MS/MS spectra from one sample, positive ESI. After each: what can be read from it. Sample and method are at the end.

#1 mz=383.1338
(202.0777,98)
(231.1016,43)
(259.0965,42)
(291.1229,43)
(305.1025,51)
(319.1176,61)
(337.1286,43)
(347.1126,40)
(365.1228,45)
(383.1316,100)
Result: Likely formula C18H22O9 ([M+H]+, ion C18H23O9+). Confidence 0.93. RT 4.1 min.
Assigned peaks: 231.1016: C14H15O3+ | 259.0965: C15H15O4+ | 291.1229: C16H19O5+ (C2H4O4 lost) | 305.1025: C16H17O6+ (C2H6O3 lost) | 319.1176: C17H19O6+ (CH2O2 + H2O lost) | 337.1286: C17H21O7+ (CH2O2 lost) | 347.1126: C18H19O7+ (2 H2O lost) | 365.1228: C18H21O8+ (H2O lost) | 383.1316: C18H23O9+ precursor

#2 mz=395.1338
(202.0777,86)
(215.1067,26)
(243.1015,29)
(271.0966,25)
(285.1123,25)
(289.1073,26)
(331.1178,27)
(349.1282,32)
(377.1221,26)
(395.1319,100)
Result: Ion formula C19H23O9+; adduct and structure open. Confidence 0.99. RT 4.1 min.
Assigned peaks: 215.1067: C14H15O2+ | 243.1015: C15H15O3+ | 271.0966: C16H15O4+ | 285.1123: C17H17O4+ | 289.1073: C16H17O5+ | 331.1178: C18H19O6+ (CH2O2 + H2O lost) | 349.1282: C18H21O7+ (CH2O2 lost) | 377.1221: C19H21O8+ (H2O lost) | 395.1319: C19H23O9+ precursor

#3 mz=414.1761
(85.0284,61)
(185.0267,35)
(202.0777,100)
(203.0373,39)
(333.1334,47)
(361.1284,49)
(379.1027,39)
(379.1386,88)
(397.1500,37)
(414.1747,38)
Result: Ion formula C19H28NO9+; adduct and structure open. Confidence 1.00. RT 4.1 min.
Assigned peaks: 85.0284: C4H5O2+ | 333.1334: C18H21O6+ (CH7NO3 lost) | 361.1284: C19H21O7+ (2 H2O + NH3 lost) | 379.1386: C19H23O8+ (H2O + NH3 lost) | 397.1500: C19H25O9+ (NH3 lost) | 414.1747: C19H28NO9+ precursor

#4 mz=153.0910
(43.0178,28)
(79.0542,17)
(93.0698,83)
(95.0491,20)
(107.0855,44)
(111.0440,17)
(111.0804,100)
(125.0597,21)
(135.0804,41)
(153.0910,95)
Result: Ion formula C9H13O2+; adduct and structure open. Confidence 1.00. RT 4.1 min.
Assigned peaks: 43.0178: C2H3O+ | 79.0542: C6H7+ (C3H6O2 lost) | 93.0698: C7H9+ (C2H4O2 lost) | 95.0491: C6H7O+ (C3H6O lost) | 107.0855: C8H11+ (CH2O2 lost) | 111.0440: C6H7O2+ (C3H6 lost) | 111.0804: C7H11O+ (C2H2O lost) | 125.0597: C7H9O2+ (C2H4 lost) | 135.0804: C9H11O+ (H2O lost) | 153.0910: C9H13O2+ precursor

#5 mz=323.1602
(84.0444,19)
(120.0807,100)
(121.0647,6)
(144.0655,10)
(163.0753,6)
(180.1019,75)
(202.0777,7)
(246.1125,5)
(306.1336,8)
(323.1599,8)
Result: Ion formula C16H23N2O5+; adduct and structure open. Likely class: Carboxylic acids and derivatives. Confidence 1.00. RT 4.2 min.
Assigned peaks: 84.0444: C4H6NO+ | 120.0807: C8H10N+ | 121.0647: C8H9O+ | 144.0655: C6H10NO3+ | 163.0753: C10H11O2+ | 180.1019: C10H14NO2+ | 246.1125: C14H16NO3+ (C2H7NO2 lost) | 306.1336: C16H20NO5+ (NH3 lost) | 323.1599: C16H23N2O5+ precursor

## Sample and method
Acquired on: Orbitrap Exploris 120
Preparation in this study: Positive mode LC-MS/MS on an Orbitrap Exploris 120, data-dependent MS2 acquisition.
Study design: Interlaboratory LC-MS comparison of marine dissolved organic matter and algal extracts. Samples include an algal extract, a marine DOM sample, and mixtures of the two at different ratios, measured in triplicate with blanks and QC.
Material: algal extract mixed with marine dissolved organic matter
Method: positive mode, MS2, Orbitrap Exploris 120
Dataset: DOM Interlab LCMS Study - Lab 19
Keywords: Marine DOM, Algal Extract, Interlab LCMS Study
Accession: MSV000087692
